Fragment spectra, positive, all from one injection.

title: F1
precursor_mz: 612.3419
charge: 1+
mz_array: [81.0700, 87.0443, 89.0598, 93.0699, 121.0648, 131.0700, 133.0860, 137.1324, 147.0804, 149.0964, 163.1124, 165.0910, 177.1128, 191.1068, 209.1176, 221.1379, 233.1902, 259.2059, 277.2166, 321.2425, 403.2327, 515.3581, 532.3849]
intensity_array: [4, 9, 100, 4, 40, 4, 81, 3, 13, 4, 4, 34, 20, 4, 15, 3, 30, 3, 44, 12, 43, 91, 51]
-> The ion is C28H54NO11S+. Class: Benzene and substituted derivatives. (p = 0.97). It comes off at 11.8 min.
Peaks:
m/z 532.3849 C28H54NO8+ loss of SO3
m/z 515.3581 C28H51O8+ loss of H3NO3S
m/z 403.2327 C20H35O8+
m/z 321.2425 C20H33O3+
m/z 277.2166 C18H29O2+
m/z 233.1902 C16H25O+
m/z 209.1176 C12H17O3+
m/z 191.1068 C12H15O2+
m/z 177.1128 C8H17O4+
m/z 165.0910 C10H13O2+
m/z 163.1124 C11H15O+
m/z 147.0804 C10H11O+
m/z 133.0860 C6H13O3+
m/z 131.0700 C6H11O3+
m/z 121.0648 C8H9O+
m/z 93.0699 C7H9+
m/z 89.0598 C4H9O2+
m/z 87.0443 C4H7O2+
m/z 81.0700 C6H9+

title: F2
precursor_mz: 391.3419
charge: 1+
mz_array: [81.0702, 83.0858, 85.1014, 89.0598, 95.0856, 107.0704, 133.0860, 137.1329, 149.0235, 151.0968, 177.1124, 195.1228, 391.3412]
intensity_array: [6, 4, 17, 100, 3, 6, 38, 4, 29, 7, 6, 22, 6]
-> The ion is C22H47O5+. Class: Organooxygen compounds. Possibly formed in the source. (p = 1.00). It comes off at 11.5 min.
Peaks:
m/z 391.3412 C22H47O5+ (precursor)
m/z 195.1228 C8H19O5+ loss of C14H28
m/z 151.0968 C6H15O4+
m/z 107.0704 C4H11O3+
m/z 85.1014 C6H13+
m/z 81.0702 C6H9+

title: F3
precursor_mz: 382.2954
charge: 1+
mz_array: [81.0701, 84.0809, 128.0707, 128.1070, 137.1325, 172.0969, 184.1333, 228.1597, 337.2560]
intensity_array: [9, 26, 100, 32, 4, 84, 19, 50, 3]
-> Tentative composition C22H40NO4+. (p = 0.85). It comes off at 11.5 min.
Peaks:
m/z 228.1597 C12H22NO3+ loss of C10H18O
m/z 184.1333 C10H18NO2+ loss of C12H22O2
m/z 172.0969 C8H14NO3+
m/z 128.1070 C7H14NO+
m/z 128.0707 C6H10NO2+
m/z 84.0809 C5H10N+
m/z 81.0701 C6H9+

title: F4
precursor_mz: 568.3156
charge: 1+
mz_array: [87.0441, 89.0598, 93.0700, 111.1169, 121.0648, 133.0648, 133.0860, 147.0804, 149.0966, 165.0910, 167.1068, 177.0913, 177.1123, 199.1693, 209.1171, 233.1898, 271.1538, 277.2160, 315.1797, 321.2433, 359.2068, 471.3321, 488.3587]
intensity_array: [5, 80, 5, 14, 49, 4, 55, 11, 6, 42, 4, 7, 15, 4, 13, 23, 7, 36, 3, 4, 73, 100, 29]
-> The ion is C26H50NO10S+. Class: Benzene and substituted derivatives. (p = 0.98). It comes off at 11.8 min.
Peaks:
m/z 488.3587 C26H50NO7+ loss of SO3
m/z 471.3321 C26H47O7+ loss of H3NO3S
m/z 359.2068 C18H31O7+
m/z 321.2433 C20H33O3+
m/z 277.2160 C18H29O2+
m/z 271.1538 C14H23O5+
m/z 233.1898 C16H25O+
m/z 209.1171 C12H17O3+
m/z 177.1123 C8H17O4+
m/z 177.0913 C11H13O2+
m/z 165.0910 C10H13O2+
m/z 149.0966 C10H13O+
m/z 147.0804 C10H11O+
m/z 133.0860 C6H13O3+
m/z 121.0648 C8H9O+
m/z 111.1169 C8H15+
m/z 93.0700 C7H9+
m/z 89.0598 C4H9O2+
m/z 87.0441 C4H7O2+

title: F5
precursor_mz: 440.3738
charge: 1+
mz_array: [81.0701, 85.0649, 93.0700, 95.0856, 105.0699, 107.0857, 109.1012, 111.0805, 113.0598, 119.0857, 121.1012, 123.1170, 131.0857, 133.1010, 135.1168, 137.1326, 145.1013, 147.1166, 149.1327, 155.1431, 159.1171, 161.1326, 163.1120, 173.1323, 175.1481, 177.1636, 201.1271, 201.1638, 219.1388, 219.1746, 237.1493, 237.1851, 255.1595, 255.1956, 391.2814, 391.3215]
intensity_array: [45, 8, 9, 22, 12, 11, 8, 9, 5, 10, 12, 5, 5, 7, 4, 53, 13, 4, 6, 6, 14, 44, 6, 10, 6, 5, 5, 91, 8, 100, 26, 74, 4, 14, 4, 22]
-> The ion is C26H50NO4+. (p = 0.91). It comes off at 11.6 min.
Peaks:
m/z 391.3215 C25H43O3+ loss of CH7NO
m/z 255.1956 C15H27O3+ loss of C11H23NO
m/z 255.1595 C14H23O4+ loss of C12H27N
m/z 237.1851 C15H25O2+
m/z 237.1493 C14H21O3+
m/z 219.1746 C15H23O+
m/z 219.1388 C14H19O2+
m/z 201.1638 C15H21+
m/z 201.1271 C14H17O+
m/z 177.1636 C13H21+
m/z 175.1481 C13H19+
m/z 173.1323 C13H17+
m/z 163.1120 C11H15O+
m/z 161.1326 C12H17+
m/z 159.1171 C12H15+
m/z 155.1431 C10H19O+
m/z 149.1327 C11H17+
m/z 147.1166 C11H15+
m/z 145.1013 C11H13+
m/z 137.1326 C10H17+
m/z 133.1010 C10H13+
m/z 131.0857 C10H11+
m/z 123.1170 C9H15+
m/z 121.1012 C9H13+
m/z 119.0857 C9H11+
m/z 113.0598 C6H9O2+
m/z 111.0805 C7H11O+
m/z 109.1012 C8H13+
m/z 107.0857 C8H11+
m/z 105.0699 C8H9+
m/z 95.0856 C7H11+
m/z 93.0700 C7H9+
m/z 85.0649 C5H9O+
m/z 81.0701 C6H9+

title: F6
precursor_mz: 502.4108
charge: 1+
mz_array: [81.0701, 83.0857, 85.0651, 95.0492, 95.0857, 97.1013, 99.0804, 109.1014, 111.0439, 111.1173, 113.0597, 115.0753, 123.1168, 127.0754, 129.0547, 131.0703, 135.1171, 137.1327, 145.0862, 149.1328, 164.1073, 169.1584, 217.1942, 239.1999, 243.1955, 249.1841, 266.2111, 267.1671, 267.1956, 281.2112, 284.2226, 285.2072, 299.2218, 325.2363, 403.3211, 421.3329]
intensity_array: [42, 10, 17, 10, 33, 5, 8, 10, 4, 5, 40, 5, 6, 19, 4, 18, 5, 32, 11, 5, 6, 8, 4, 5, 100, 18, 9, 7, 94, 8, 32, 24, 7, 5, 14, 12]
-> The ion is C28H56NO6+. (p = 0.96). It comes off at 12.2 min.
Peaks:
m/z 421.3329 C26H45O4+ loss of C2H11NO2
m/z 403.3211 C26H43O3+ loss of C2H13NO3
m/z 299.2218 C17H31O4+
m/z 285.2072 C16H29O4+
m/z 284.2226 C16H30NO3+
m/z 267.1956 C16H27O3+
m/z 266.2111 C16H28NO2+
m/z 249.1841 C16H25O2+
m/z 243.1955 C14H27O3+
m/z 239.1999 C15H27O2+
m/z 169.1584 C11H21O+
m/z 164.1073 C10H14NO+
m/z 149.1328 C11H17+
m/z 145.0862 C7H13O3+
m/z 137.1327 C10H17+
m/z 135.1171 C10H15+
m/z 131.0703 C6H11O3+
m/z 129.0547 C6H9O3+
m/z 127.0754 C7H11O2+
m/z 123.1168 C9H15+
m/z 115.0753 C6H11O2+
m/z 113.0597 C6H9O2+
m/z 111.1173 C8H15+
m/z 111.0439 C6H7O2+
m/z 109.1014 C8H13+
m/z 99.0804 C6H11O+
m/z 97.1013 C7H13+
m/z 95.0857 C7H11+
m/z 95.0492 C6H7O+
m/z 85.0651 C5H9O+
m/z 83.0857 C6H11+
m/z 81.0701 C6H9+

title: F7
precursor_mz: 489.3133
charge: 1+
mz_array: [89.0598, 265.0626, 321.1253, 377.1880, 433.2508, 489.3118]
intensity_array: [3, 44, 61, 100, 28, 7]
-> Likely formula C29H45O4P ([M+H]+, ion C29H46O4P+). Class: Organic phosphoric acids and derivatives. (p = 0.95). It comes off at 12.1 min.
Possible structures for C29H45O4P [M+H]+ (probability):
bis(2,4-ditert-butylphenyl) methyl phosphate, COP(=O)(Oc1ccc(C(C)(C)C)cc1C(C)(C)C)Oc1ccc(C(C)(C)C)cc1C(C)(C)C 0.30
Cc1cc(C(C)(C)C)c(OP(=O)(O)Oc2ccc(C(C)(C)C)cc2C(C)(C)C)c(C(C)(C)C)c1 (in silico) 0.08
other 0.62
Peaks:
m/z 489.3118 C29H46O4P+ (precursor)
m/z 433.2508 C25H38O4P+ loss of C4H8
m/z 377.1880 C21H30O4P+ loss of C8H16
m/z 321.1253 C17H22O4P+ loss of C12H24
m/z 265.0626 C13H14O4P+

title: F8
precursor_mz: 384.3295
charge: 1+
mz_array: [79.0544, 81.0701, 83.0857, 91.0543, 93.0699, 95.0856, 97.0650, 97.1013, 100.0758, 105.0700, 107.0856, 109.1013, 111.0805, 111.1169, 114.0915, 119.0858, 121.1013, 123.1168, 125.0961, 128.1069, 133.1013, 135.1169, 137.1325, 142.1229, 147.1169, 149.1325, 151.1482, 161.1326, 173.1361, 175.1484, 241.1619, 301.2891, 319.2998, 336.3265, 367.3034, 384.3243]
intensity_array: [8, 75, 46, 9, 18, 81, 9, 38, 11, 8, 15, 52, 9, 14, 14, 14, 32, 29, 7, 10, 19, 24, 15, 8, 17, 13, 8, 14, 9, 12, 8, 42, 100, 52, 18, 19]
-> Likely formula C23H45NOS ([M+H]+, ion C23H46NOS+). (p = 0.85). It comes off at 11.9 min.
Peaks:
m/z 367.3034 C23H43OS+ loss of NH3
m/z 336.3265 C22H42NO+ loss of CH4S
m/z 319.2998 C22H39O+ loss of CH7NS
m/z 301.2891 C22H37+ loss of CH9NOS
m/z 241.1619 C14H25OS+ loss of C9H21N
m/z 175.1484 C13H19+
m/z 173.1361 C10H21S+
m/z 161.1326 C12H17+
m/z 151.1482 C11H19+
m/z 149.1325 C11H17+
m/z 147.1169 C11H15+
m/z 142.1229 C8H16NO+
m/z 137.1325 C10H17+
m/z 135.1169 C10H15+
m/z 133.1013 C10H13+
m/z 128.1069 C7H14NO+
m/z 125.0961 C8H13O+
m/z 123.1168 C9H15+
m/z 121.1013 C9H13+
m/z 119.0858 C9H11+
m/z 114.0915 C6H12NO+
m/z 111.1169 C8H15+
m/z 111.0805 C7H11O+
m/z 109.1013 C8H13+
m/z 107.0856 C8H11+
m/z 105.0700 C8H9+
m/z 100.0758 C5H10NO+
m/z 97.1013 C7H13+
m/z 97.0650 C6H9O+
m/z 95.0856 C7H11+
m/z 93.0699 C7H9+
m/z 91.0543 C7H7+
m/z 83.0857 C6H11+
m/z 81.0701 C6H9+
m/z 79.0544 C6H7+

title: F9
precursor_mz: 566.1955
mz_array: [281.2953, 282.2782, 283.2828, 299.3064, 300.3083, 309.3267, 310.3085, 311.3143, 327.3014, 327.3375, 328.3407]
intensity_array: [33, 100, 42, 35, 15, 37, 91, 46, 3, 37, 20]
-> No annotation. It comes off at 12.4 min.

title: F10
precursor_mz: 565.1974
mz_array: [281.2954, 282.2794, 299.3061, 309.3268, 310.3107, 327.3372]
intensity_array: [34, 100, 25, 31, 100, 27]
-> No confident match or formula. It comes off at 12.4 min.

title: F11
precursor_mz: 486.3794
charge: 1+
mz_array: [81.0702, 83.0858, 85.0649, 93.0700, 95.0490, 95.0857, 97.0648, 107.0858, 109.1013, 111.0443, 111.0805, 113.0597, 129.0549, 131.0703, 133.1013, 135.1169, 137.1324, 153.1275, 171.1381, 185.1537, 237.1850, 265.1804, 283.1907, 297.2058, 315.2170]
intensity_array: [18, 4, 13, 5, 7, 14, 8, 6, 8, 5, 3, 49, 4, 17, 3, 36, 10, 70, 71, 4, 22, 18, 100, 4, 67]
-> Likely formula C27H48O6 ([M+NH4]+, ion C27H52NO6+). (p = 0.91). It comes off at 11.6 min.
Peaks:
m/z 315.2170 C17H31O5+ loss of C10H21NO
m/z 283.1907 C16H27O4+
m/z 265.1804 C16H25O3+
m/z 237.1850 C15H25O2+
m/z 171.1381 C10H19O2+
m/z 153.1275 C10H17O+
m/z 137.1324 C10H17+
m/z 135.1169 C10H15+
m/z 131.0703 C6H11O3+
m/z 129.0549 C6H9O3+
m/z 113.0597 C6H9O2+
m/z 111.0443 C6H7O2+
m/z 109.1013 C8H13+
m/z 107.0858 C8H11+
m/z 97.0648 C6H9O+
m/z 95.0857 C7H11+
m/z 95.0490 C6H7O+
m/z 93.0700 C7H9+
m/z 85.0649 C5H9O+
m/z 81.0702 C6H9+

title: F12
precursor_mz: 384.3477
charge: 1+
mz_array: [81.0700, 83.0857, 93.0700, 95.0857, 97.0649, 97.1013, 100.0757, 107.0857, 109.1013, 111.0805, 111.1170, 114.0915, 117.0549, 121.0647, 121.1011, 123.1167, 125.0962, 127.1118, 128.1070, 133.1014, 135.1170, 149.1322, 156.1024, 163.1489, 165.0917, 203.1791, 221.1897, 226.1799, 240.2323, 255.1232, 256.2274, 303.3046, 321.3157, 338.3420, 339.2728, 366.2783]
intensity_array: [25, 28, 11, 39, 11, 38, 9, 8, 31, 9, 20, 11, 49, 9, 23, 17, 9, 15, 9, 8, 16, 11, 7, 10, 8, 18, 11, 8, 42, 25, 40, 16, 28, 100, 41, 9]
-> Likely formula C23H45NO3 ([M+H]+, ion C23H46NO3+). (p = 0.83). It comes off at 11.5 min.
Peaks:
m/z 338.3420 C22H44NO+ loss of CH2O2
m/z 321.3157 C22H41O+ loss of CH5NO2
m/z 303.3046 C22H39+ loss of CH7NO3
m/z 256.2274 C15H30NO2+ loss of C8H16O
m/z 240.2323 C15H30NO+ loss of C8H16O2
m/z 226.1799 C13H24NO2+ loss of C10H22O
m/z 203.1791 C15H23+ loss of C8H23NO3
m/z 165.0917 C10H13O2+
m/z 163.1489 C12H19+
m/z 156.1024 C8H14NO2+
m/z 149.1322 C11H17+
m/z 135.1170 C10H15+
m/z 133.1014 C10H13+
m/z 128.1070 C7H14NO+
m/z 127.1118 C8H15O+
m/z 125.0962 C8H13O+
m/z 123.1167 C9H15+
m/z 121.1011 C9H13+
m/z 121.0647 C8H9O+
m/z 117.0549 C5H9O3+
m/z 114.0915 C6H12NO+
m/z 111.1170 C8H15+
m/z 111.0805 C7H11O+
m/z 109.1013 C8H13+
m/z 107.0857 C8H11+
m/z 100.0757 C5H10NO+
m/z 97.1013 C7H13+
m/z 97.0649 C6H9O+
m/z 95.0857 C7H11+
m/z 93.0700 C7H9+
m/z 83.0857 C6H11+
m/z 81.0700 C6H9+

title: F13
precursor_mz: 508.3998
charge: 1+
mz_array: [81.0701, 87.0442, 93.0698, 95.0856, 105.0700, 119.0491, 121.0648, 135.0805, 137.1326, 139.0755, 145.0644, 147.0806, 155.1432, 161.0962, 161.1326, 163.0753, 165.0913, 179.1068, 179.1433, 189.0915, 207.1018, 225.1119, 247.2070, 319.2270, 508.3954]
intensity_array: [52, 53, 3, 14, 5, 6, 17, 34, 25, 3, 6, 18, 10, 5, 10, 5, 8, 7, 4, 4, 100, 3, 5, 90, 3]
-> Tentative composition C30H54NO5+. (p = 0.85). It comes off at 12.0 min.
Peaks:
m/z 508.3954 C30H54NO5+ (precursor)
m/z 319.2270 C20H31O3+ loss of C10H23NO2
m/z 207.1018 C12H15O3+
m/z 189.0915 C12H13O2+
m/z 179.1433 C12H19O+
m/z 179.1068 C11H15O2+
m/z 165.0913 C10H13O2+
m/z 163.0753 C10H11O2+
m/z 161.1326 C12H17+
m/z 161.0962 C11H13O+
m/z 155.1432 C10H19O+
m/z 147.0806 C10H11O+
m/z 145.0644 C10H9O+
m/z 137.1326 C10H17+
m/z 135.0805 C9H11O+
m/z 121.0648 C8H9O+
m/z 119.0491 C8H7O+
m/z 105.0700 C8H9+
m/z 95.0856 C7H11+
m/z 87.0442 C4H7O2+
m/z 81.0701 C6H9+

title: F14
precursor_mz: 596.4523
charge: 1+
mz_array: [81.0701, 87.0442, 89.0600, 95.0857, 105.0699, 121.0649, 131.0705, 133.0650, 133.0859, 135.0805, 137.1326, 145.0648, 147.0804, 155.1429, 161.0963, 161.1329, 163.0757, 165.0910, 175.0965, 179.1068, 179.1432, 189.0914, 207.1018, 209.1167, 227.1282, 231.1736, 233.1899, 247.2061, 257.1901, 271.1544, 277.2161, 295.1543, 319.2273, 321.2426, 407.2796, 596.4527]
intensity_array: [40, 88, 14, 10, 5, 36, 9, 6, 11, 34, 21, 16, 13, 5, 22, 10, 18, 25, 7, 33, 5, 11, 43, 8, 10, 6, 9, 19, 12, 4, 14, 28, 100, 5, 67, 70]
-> Tentative composition C34H62NO7+. (p = 0.79). It comes off at 11.9 min.
Peaks:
m/z 596.4527 C34H62NO7+ (precursor)
m/z 407.2796 C24H39O5+ loss of C10H23NO2
m/z 321.2426 C20H33O3+
m/z 319.2273 C20H31O3+
m/z 295.1543 C16H23O5+
m/z 277.2161 C18H29O2+
m/z 271.1544 C14H23O5+
m/z 257.1901 C18H25O+
m/z 247.2061 C17H27O+
m/z 233.1899 C16H25O+
m/z 231.1736 C16H23O+
m/z 227.1282 C12H19O4+
m/z 209.1167 C12H17O3+
m/z 207.1018 C12H15O3+
m/z 189.0914 C12H13O2+
m/z 179.1432 C12H19O+
m/z 179.1068 C11H15O2+
m/z 175.0965 C8H15O4+
m/z 165.0910 C10H13O2+
m/z 163.0757 C10H11O2+
m/z 161.1329 C12H17+
m/z 161.0963 C11H13O+
m/z 155.1429 C10H19O+
m/z 147.0804 C10H11O+
m/z 145.0648 C10H9O+
m/z 137.1326 C10H17+
m/z 135.0805 C9H11O+
m/z 133.0650 C9H9O+
m/z 131.0705 C6H11O3+
m/z 121.0649 C8H9O+
m/z 105.0699 C8H9+
m/z 95.0857 C7H11+
m/z 87.0442 C4H7O2+
m/z 81.0701 C6H9+

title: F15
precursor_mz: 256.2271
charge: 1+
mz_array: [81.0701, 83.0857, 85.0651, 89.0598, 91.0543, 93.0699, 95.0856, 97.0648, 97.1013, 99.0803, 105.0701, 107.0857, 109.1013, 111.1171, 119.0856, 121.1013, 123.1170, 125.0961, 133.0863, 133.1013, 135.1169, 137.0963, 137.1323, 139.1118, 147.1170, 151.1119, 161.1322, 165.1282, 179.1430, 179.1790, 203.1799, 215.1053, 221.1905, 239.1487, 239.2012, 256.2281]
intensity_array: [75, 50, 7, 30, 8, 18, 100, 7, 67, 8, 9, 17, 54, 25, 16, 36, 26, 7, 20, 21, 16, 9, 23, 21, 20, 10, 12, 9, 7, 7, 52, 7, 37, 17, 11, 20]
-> The ion is C15H30NO2+. (p = 0.99). It comes off at 11.8 min.
Peaks:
m/z 256.2281 C15H30NO2+ (precursor)
m/z 239.2012 C15H27O2+ loss of NH3
m/z 221.1905 C15H25O+ loss of H2O + NH3
m/z 203.1799 C15H23+ loss of 2 H2O + NH3
m/z 179.1790 C13H23+ loss of C2H7NO2
m/z 179.1430 C12H19O+ loss of C3H11NO
m/z 161.1322 C12H17+ loss of C3H13NO2
m/z 139.1118 C9H15O+ loss of C6H15NO
m/z 137.1323 C10H17+ loss of C5H13NO2
m/z 137.0963 C9H13O+ loss of C6H17NO
m/z 135.1169 C10H15+ loss of C5H15NO2
m/z 133.1013 C10H13+ loss of C5H17NO2
m/z 125.0961 C8H13O+ loss of C7H17NO
m/z 123.1170 C9H15+ loss of C6H15NO2
m/z 121.1013 C9H13+ loss of C6H17NO2
m/z 119.0856 C9H11+ loss of C6H19NO2
m/z 111.1171 C8H15+ loss of C7H15NO2
m/z 109.1013 C8H13+ loss of C7H17NO2
m/z 107.0857 C8H11+ loss of C7H19NO2
m/z 105.0701 C8H9+ loss of C7H21NO2
m/z 99.0803 C6H11O+ loss of C9H19NO
m/z 97.1013 C7H13+ loss of C8H17NO2
m/z 97.0648 C6H9O+ loss of C9H21NO
m/z 95.0856 C7H11+ loss of C8H19NO2
m/z 93.0699 C7H9+ loss of C8H21NO2
m/z 91.0543 C7H7+ loss of C8H23NO2
m/z 85.0651 C5H9O+ loss of C10H21NO
m/z 83.0857 C6H11+ loss of C9H19NO2
m/z 81.0701 C6H9+ loss of C9H21NO2

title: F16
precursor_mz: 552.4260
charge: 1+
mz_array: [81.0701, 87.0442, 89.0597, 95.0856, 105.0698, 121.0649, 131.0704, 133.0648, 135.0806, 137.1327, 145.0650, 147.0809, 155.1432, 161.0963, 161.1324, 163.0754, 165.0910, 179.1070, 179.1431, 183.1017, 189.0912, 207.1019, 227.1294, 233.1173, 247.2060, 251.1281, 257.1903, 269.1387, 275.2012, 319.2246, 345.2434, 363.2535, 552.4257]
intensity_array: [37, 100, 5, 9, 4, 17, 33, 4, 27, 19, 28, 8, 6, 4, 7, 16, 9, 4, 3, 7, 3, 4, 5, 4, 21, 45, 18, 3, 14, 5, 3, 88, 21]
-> Likely formula C32H54O6 ([M+NH4]+, ion C32H58NO6+). (p = 0.87). It comes off at 12.0 min.
Peaks:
m/z 552.4257 C32H58NO6+ (precursor)
m/z 363.2535 C22H35O4+ loss of C10H23NO2
m/z 275.2012 C18H27O2+
m/z 257.1903 C18H25O+
m/z 251.1281 C14H19O4+
m/z 247.2060 C17H27O+
m/z 207.1019 C12H15O3+
m/z 183.1017 C10H15O3+
m/z 165.0910 C10H13O2+
m/z 163.0754 C10H11O2+
m/z 161.1324 C12H17+
m/z 155.1432 C10H19O+
m/z 147.0809 C10H11O+
m/z 145.0650 C10H9O+
m/z 137.1327 C10H17+
m/z 135.0806 C9H11O+
m/z 131.0704 C6H11O3+
m/z 121.0649 C8H9O+
m/z 105.0698 C8H9+
m/z 95.0856 C7H11+
m/z 87.0442 C4H7O2+
m/z 81.0701 C6H9+

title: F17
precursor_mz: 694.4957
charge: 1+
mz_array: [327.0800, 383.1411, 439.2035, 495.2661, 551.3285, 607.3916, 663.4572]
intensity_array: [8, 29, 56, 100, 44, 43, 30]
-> Unassigned. It comes off at 11.9 min.

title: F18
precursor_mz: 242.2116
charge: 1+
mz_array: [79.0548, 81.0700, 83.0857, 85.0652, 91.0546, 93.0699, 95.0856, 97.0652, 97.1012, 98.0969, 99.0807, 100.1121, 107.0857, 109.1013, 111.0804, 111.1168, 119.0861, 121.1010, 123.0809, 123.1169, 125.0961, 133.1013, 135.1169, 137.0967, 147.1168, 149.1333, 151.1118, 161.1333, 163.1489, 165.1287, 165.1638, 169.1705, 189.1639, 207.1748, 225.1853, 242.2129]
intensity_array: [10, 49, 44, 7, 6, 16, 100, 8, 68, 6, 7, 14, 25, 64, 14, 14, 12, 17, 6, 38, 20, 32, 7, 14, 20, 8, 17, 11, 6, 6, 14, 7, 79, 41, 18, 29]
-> The ion is C14H28NO2+. (p = 1.00). It comes off at 11.6 min.
Peaks:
m/z 242.2129 C14H28NO2+ (precursor)
m/z 225.1853 C14H25O2+ loss of NH3
m/z 207.1748 C14H23O+ loss of H2O + NH3
m/z 189.1639 C14H21+ loss of 2 H2O + NH3
m/z 165.1638 C12H21+ loss of C2H7NO2
m/z 163.1489 C12H19+ loss of C2H9NO2
m/z 161.1333 C12H17+ loss of C2H11NO2
m/z 149.1333 C11H17+ loss of C3H11NO2
m/z 147.1168 C11H15+ loss of C3H13NO2
m/z 133.1013 C10H13+ loss of C4H15NO2
m/z 125.0961 C8H13O+ loss of C6H15NO
m/z 123.1169 C9H15+ loss of C5H13NO2
m/z 123.0809 C8H11O+ loss of C6H17NO
m/z 121.1010 C9H13+ loss of C5H15NO2
m/z 119.0861 C9H11+ loss of C5H17NO2
m/z 111.1168 C8H15+ loss of C6H13NO2
m/z 111.0804 C7H11O+ loss of C7H17NO
m/z 109.1013 C8H13+ loss of C6H15NO2
m/z 107.0857 C8H11+ loss of C6H17NO2
m/z 100.1121 C6H14N+ loss of C8H14O2
m/z 99.0807 C6H11O+ loss of C8H17NO
m/z 98.0969 C6H12N+ loss of C8H16O2
m/z 97.1012 C7H13+ loss of C7H15NO2
m/z 97.0652 C6H9O+ loss of C8H19NO
m/z 95.0856 C7H11+ loss of C7H17NO2
m/z 93.0699 C7H9+ loss of C7H19NO2
m/z 91.0546 C7H7+ loss of C7H21NO2
m/z 85.0652 C5H9O+ loss of C9H19NO
m/z 83.0857 C6H11+ loss of C8H17NO2
m/z 81.0700 C6H9+ loss of C8H19NO2
m/z 79.0548 C6H7+ loss of C8H21NO2

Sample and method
Source given for the study: environmental samples
Acquired on: Q Exactive
Study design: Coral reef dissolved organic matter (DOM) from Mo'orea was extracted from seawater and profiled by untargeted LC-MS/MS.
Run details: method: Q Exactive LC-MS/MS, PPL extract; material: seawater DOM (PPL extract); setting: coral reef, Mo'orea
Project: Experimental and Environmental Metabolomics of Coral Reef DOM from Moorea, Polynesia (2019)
